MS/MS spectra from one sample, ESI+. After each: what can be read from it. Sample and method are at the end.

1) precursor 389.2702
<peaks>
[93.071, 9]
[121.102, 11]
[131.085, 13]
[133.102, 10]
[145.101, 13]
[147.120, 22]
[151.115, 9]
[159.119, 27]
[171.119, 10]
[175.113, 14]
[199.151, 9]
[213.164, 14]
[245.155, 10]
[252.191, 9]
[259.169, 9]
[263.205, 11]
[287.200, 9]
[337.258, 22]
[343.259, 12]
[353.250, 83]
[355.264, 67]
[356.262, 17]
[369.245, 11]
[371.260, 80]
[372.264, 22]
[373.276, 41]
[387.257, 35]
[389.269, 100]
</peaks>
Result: Composition C24H37O4+; not identified further. Class: Steroids and steroid derivatives. Retention time: 5.5 min.
Annotated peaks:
  389.269 = precursor
  371.260 = C24H35O3+
  353.250 = C24H33O2+
  287.200 = C19H27O2+
  263.205 = C17H27O2+
  259.169 = C17H23O2+
  245.155 = C16H21O2+
  213.164 = C16H21+
  199.151 = C15H19+
  175.113 = C12H15O+
  171.119 = C13H15+
  159.119 = C12H15+
  145.101 = C11H13+
  133.102 = C10H13+
  131.085 = C10H11+
  121.102 = C9H13+
  93.071 = C7H9+

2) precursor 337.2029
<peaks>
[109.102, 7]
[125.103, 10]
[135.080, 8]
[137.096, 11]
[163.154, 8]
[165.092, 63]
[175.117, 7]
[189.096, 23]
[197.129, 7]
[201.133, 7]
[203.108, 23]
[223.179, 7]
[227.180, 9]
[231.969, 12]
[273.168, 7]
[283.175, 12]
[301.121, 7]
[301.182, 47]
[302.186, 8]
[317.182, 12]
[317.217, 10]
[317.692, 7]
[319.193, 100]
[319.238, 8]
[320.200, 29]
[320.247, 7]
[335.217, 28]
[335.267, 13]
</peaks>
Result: Composition C19H29O5+; not identified further. Retention time: 5.6 min.
Annotated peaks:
  319.193 = C19H27O4+
  301.182 = C19H25O3+
  227.180 = C17H23+
  203.108 = C13H15O2+
  165.092 = C10H13O2+
  137.096 = C9H13O+
  135.080 = C9H11O+
  109.102 = C8H13+

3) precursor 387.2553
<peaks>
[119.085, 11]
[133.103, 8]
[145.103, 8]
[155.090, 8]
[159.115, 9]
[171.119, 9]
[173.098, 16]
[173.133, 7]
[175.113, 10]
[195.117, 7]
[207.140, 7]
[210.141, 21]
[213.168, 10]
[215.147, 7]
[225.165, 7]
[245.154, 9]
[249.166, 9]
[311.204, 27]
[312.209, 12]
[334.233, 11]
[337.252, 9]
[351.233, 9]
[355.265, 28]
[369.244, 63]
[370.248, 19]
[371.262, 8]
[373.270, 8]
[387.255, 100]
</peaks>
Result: Composition C24H35O4+; not identified further. Retention time: 5.8 min.
Annotated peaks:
  387.255 = precursor
  369.244 = C24H33O3+
  351.233 = C24H31O2+
  311.204 = C21H27O2+
  245.154 = C16H21O2+
  225.165 = C17H21+
  207.140 = C13H19O2+
  195.117 = C15H15+
  175.113 = C12H15O+
  173.133 = C13H17+
  173.098 = C12H13O+
  171.119 = C13H15+
  145.103 = C11H13+
  133.103 = C10H13+
  119.085 = C9H11+

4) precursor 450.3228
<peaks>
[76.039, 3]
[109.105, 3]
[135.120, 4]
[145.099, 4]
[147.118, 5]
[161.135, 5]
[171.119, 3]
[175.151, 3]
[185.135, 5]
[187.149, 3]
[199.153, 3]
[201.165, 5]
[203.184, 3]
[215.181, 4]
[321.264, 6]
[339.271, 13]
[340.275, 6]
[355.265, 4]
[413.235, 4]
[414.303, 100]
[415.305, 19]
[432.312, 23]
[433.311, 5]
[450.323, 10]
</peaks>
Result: C26H43NO5, [M+H]+: Glycoursodeoxycholic acid or an isomer (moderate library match). CC(CCC(=O)NCC(=O)O)C1CCC2C3C(O)CC4CC(O)CCC4(C)C3CCC12C. Retention time: 5.9 min.
Annotated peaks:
  450.323 = precursor
  432.312 = C26H42NO4+
  414.303 = C26H40NO3+
  339.271 = C24H35O+
  321.264 = C17H37O5+
  215.181 = C16H23+
  201.165 = C15H21+
  187.149 = C14H19+
  185.135 = C14H17+
  175.151 = C13H19+
  161.135 = C12H17+
  147.118 = C11H15+
  135.120 = C10H15+

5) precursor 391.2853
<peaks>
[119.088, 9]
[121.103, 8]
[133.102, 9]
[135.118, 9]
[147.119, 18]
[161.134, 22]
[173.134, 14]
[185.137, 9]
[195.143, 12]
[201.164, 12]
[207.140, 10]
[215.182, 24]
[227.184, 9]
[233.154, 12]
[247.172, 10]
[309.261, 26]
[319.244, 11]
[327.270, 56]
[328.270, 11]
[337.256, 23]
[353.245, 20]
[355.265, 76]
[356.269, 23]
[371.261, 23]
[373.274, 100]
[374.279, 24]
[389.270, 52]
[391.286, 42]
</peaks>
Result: Composition C24H39O4+; not identified further. Class: Steroids and steroid derivatives. Retention time: 5.9 min.
Annotated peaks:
  391.286 = precursor
  373.274 = C24H37O3+
  355.265 = C24H35O2+
  337.256 = C24H33O+
  327.270 = C23H35O+
  319.244 = C24H31+
  309.261 = C23H33+
  247.172 = C16H23O2+
  233.154 = C15H21O2+
  215.182 = C16H23+
  207.140 = C13H19O2+
  201.164 = C15H21+
  173.134 = C13H17+
  161.134 = C12H17+
  147.119 = C11H15+
  135.118 = C10H15+
  133.102 = C10H13+
  121.103 = C9H13+
  119.088 = C9H11+

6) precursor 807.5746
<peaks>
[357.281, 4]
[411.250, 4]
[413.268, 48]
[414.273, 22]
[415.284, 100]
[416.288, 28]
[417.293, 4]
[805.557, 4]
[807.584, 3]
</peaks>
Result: Composition C48H80NaO8+; not identified further. Class: Steroids and steroid derivatives. Retention time: 6.2 min.

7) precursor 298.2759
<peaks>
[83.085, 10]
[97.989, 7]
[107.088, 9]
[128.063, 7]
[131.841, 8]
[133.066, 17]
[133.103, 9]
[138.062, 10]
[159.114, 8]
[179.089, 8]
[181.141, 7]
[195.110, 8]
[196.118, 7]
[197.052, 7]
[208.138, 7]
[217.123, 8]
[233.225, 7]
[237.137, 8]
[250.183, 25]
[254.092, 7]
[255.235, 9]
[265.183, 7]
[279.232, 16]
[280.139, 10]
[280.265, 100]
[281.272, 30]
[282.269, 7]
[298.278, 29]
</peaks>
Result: Composition C18H36NO2+; not identified further. Retention time: 6.4 min.
Annotated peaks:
  298.278 = precursor
  280.265 = C18H34NO+
  255.235 = C16H31O2+
  233.225 = C17H29+
  133.103 = C10H13+
  83.085 = C6H11+

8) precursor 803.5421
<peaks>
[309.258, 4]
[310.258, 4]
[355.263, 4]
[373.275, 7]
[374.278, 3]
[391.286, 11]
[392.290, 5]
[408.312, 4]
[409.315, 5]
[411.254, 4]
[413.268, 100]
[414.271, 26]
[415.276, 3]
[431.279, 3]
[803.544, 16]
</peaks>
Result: Composition C48H76NaO8+; not identified further. Retention time: 6.4 min.

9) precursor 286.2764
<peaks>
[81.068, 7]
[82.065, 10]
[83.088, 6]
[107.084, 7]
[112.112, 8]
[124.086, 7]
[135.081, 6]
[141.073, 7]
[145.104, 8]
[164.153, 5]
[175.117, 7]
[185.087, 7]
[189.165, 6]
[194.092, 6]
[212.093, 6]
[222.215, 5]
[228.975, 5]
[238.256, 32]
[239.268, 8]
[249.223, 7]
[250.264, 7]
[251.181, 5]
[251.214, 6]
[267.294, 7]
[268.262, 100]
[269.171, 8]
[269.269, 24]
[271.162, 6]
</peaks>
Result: Likely formula C17H35NO2 ([M+H]+, ion C17H36NO2+). Retention time: 6.5 min.
Annotated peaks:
  268.262 = C17H34NO+
  238.256 = C16H32N+
  112.112 = C7H14N+
  83.088 = C6H11+
  82.065 = C5H8N+

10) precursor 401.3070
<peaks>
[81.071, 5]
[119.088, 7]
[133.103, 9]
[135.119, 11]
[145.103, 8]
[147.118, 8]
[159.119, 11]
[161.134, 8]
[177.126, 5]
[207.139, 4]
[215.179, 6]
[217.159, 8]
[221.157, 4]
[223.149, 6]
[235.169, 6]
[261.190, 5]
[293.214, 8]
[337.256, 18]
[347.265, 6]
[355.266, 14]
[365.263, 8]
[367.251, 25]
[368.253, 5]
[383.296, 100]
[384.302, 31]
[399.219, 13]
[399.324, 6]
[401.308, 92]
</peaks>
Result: Composition C26H41O3+; not identified further. Retention time: 6.6 min.
Annotated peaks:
  401.308 = precursor
  383.296 = C26H39O2+
  355.266 = C24H35O2+
  347.265 = C22H35O3+
  337.256 = C24H33O+
  293.214 = C18H29O3+
  235.169 = C15H23O2+
  221.157 = C14H21O2+
  217.159 = C15H21O+
  215.179 = C16H23+
  207.139 = C13H19O2+
  161.134 = C12H17+
  159.119 = C12H15+
  147.118 = C11H15+
  145.103 = C11H13+
  135.119 = C10H15+
  133.103 = C10H13+
  81.071 = C6H9+

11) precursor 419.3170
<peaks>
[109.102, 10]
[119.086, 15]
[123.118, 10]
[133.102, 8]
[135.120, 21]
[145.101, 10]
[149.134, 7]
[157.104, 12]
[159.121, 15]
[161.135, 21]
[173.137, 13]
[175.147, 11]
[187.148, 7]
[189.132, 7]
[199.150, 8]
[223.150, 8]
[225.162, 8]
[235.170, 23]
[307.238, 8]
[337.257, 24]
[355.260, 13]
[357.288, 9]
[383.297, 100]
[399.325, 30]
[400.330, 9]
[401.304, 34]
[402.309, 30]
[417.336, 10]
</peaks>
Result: Composition C26H43O4+; not identified further. Class: Steroids and steroid derivatives. Retention time: 6.7 min.
Annotated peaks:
  401.304 = C26H41O3+
  383.297 = C26H39O2+
  337.257 = C24H33O+
  235.170 = C15H23O2+
  223.150 = C17H19+
  199.150 = C15H19+
  187.148 = C14H19+
  175.147 = C13H19+
  161.135 = C12H17+
  157.104 = C12H13+
  149.134 = C11H17+
  145.101 = C11H13+
  135.120 = C10H15+
  133.102 = C10H13+
  123.118 = C9H15+
  119.086 = C9H11+
  109.102 = C8H13+

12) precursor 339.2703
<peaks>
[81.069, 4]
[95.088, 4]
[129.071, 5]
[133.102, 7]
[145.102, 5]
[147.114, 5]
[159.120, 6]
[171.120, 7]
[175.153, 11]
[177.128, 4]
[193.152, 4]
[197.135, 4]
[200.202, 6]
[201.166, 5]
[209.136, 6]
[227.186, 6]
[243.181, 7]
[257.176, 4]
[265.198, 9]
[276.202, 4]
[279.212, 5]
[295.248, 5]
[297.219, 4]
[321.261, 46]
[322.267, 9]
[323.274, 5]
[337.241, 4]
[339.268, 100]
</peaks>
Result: Tentative composition C24H35O+. Retention time: 6.8 min.
Annotated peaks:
  339.268 = precursor
  321.261 = C24H33+
  279.212 = C21H27+
  265.198 = C20H25+
  209.136 = C16H17+
  201.166 = C15H21+
  197.135 = C15H17+
  177.128 = C12H17O+
  171.120 = C13H15+
  159.120 = C12H15+
  145.102 = C11H13+
  133.102 = C10H13+
  129.071 = C10H9+
  95.088 = C7H11+
  81.069 = C6H9+

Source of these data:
Sample origin: Mus musculus
Instrument: maXis
Preparation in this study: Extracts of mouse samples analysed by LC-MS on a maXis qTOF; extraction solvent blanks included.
Genotype: Cd8a knockout
Model: MUP-uPA
Title: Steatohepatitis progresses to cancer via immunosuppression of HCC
